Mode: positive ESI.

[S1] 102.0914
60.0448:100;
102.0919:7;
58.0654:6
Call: Composition C5H12NO+; not identified further. May be an in-source fragment. tR 3.3 min. CE 35.
Assigned peaks: 58.0654 C3H8N+ (C2H4O lost) | 60.0448 C2H6NO+ (C3H6 lost) | 102.0919 C5H12NO+ (precursor)

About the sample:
Organism or sample type: Vibrio cholerae
Instrument: Thermo Fusion Orbitrap
Material: bacterial cells
Strain: N16961 background
Method: hilic pos
Sample: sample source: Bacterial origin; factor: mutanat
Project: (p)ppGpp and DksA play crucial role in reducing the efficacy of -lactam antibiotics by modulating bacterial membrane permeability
